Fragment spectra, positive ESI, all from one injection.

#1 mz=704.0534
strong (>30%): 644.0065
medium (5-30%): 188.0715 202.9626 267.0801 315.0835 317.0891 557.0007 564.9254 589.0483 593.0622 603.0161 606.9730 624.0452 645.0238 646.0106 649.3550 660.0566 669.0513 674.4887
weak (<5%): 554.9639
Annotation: Ion C18H21F3N3O23+; neutral C18H20F3N3O23, RDBE 9; structure open. Eluted at 0.7 min.
Fragment ions: 660.0566 C17H21F3N3O21+ loss of CO2

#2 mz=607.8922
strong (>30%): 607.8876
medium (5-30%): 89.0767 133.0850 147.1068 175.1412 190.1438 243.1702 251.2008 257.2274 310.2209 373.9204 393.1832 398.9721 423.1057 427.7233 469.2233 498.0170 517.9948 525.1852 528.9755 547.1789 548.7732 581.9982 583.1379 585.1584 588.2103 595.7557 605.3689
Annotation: Unknown. Eluted at 4.2 min.

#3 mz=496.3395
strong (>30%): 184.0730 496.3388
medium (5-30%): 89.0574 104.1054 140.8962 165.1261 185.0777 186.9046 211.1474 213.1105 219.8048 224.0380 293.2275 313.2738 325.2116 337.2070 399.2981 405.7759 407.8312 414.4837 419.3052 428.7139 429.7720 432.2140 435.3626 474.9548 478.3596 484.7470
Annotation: The ion is C24H51NO7P+. Eluted at 4.4 min.
Fragment ions: 104.1054 C5H14NO+ | 165.1261 C11H17O+ | 184.0730 C5H15NO4P+ | 213.1105 C11H17O4+ | 293.2275 C15H34O3P+ | 313.2738 C19H37O3+ loss of C5H14NO4P | 325.2116 C15H34O5P+ loss of C9H17NO2 | 496.3388 C24H51NO7P+ precursor

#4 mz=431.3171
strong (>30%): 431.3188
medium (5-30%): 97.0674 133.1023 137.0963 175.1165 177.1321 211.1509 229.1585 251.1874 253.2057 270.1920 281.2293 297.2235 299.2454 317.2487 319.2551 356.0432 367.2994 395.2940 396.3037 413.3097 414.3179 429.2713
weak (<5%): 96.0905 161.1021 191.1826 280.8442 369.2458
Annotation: The ion is C27H43O4+. Eluted at 4.4 min.
Fragment ions: 133.1023 C10H13+ | 137.0963 C9H13O+ | 229.1585 C16H21O+ | 281.2293 C21H29+ loss of C6H14O4 | 297.2235 C21H29O+ loss of C6H14O3 | 317.2487 C21H33O2+ loss of C6H10O2 | 367.2994 C26H39O+ loss of CH2O2 + H2O | 369.2458 C24H33O3+ loss of C3H10O | 395.2940 C27H39O2+ loss of 2 H2O | 413.3097 C27H41O3+ loss of H2O | 431.3188 C27H43O4+ precursor

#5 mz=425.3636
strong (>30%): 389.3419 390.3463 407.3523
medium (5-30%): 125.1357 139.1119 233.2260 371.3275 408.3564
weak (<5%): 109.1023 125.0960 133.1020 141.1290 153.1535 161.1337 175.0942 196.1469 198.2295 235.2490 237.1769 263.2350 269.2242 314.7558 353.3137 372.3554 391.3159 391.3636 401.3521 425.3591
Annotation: Best ion formula, uncertain: C26H49O4+. Eluted at 5.0 min.
Fragment ions: 139.1119 C9H15O+ | 233.2260 C17H29+ loss of C9H20O4 | 263.2350 C18H31O+ loss of C8H18O3 | 371.3275 C26H43O+ loss of 3 H2O | 389.3419 C26H45O2+ loss of 2 H2O | 407.3523 C26H47O3+ loss of H2O | 425.3591 C26H49O4+ precursor

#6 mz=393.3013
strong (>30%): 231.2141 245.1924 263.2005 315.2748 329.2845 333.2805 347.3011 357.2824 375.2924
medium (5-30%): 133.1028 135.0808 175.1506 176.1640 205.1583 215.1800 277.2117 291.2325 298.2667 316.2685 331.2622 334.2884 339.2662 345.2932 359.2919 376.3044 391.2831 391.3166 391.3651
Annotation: The ion is C24H41O4+. Eluted at 5.1 min.
Fragment ions: 133.1028 C10H13+ | 135.0808 C9H11O+ | 205.1583 C14H21O+ loss of C10H20O3 | 215.1800 C16H23+ loss of C8H18O4 | 245.1924 C17H25O+ loss of C7H16O3 | 263.2005 C17H27O2+ loss of C7H14O2 | 291.2325 C19H31O2+ loss of C5H10O2 | 329.2845 C23H37O+ loss of CH2O2 + H2O | 331.2622 C22H35O2+ loss of C2H6O2 | 333.2805 C22H37O2+ loss of C2H4O2 | 339.2662 C24H35O+ loss of 3 H2O | 357.2824 C24H37O2+ loss of 2 H2O | 375.2924 C24H39O3+ loss of H2O

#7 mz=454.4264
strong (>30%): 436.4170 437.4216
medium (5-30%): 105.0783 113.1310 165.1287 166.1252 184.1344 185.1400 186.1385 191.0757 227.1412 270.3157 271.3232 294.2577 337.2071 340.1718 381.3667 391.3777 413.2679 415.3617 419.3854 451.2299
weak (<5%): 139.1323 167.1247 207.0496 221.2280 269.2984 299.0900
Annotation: Best ion formula, uncertain: C28H56NO3+. Eluted at 5.9 min.
Fragment ions: 113.1310 C8H17+ | 165.1287 C11H17O+ | 184.1344 C10H18NO2+ | 221.2280 C16H29+ | 270.3157 C18H40N+ loss of C10H16O3 | 419.3854 C28H51O2+ loss of H2O + NH3 | 436.4170 C28H54NO2+ loss of H2O

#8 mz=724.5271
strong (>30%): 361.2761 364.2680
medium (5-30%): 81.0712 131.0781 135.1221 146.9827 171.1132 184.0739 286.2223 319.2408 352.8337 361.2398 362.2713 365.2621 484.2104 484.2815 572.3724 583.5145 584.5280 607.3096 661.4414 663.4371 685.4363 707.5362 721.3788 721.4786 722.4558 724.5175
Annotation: The ion is C41H75NO7P+. Likely class: Glycerophospholipids. Eluted at 5.9 min.
Fragment ions: 81.0712 C6H9+ | 146.9827 C4H4O4P+ | 361.2761 C23H37O3+ | 362.2713 C22H36NO3+ | 484.2815 C25H43NO6P+ | 572.3724 C30H55NO7P+ loss of C11H20 | 583.5145 C39H67O3+ loss of C2H8NO4P

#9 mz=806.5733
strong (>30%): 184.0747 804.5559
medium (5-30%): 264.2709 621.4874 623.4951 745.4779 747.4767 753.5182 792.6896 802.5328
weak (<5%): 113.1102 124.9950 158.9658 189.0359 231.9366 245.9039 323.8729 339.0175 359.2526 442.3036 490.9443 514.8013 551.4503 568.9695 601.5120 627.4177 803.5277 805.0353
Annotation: phosphatidylcholine; PC 38:6; C46H80NO8P; [M+H]+. Eluted at 6.7 min.
Fragment ions: 264.2709 C18H34N+ | 753.5182 C46H74O6P+ loss of 2 H2O + NH3

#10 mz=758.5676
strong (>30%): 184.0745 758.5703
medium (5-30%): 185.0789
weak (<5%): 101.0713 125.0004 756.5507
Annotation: [M+H]+ of PC 34:2, C42H80NO8P (rule-based lipid annotation). Eluted at 7.4 min.

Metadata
Species: Homo sapiens
MS platform: maXis
Preparation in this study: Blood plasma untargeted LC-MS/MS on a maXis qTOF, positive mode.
Run details: treatment: probe drugs (omeprazole, dextromethorphan, caffeine, midazolam); clinical group: before antibiotics; time: 005 min after dosing; material: blood plasma; method: LC-MS/MS positive mode maXis
Dataset: INN - Drug Metabolism Blood
Repository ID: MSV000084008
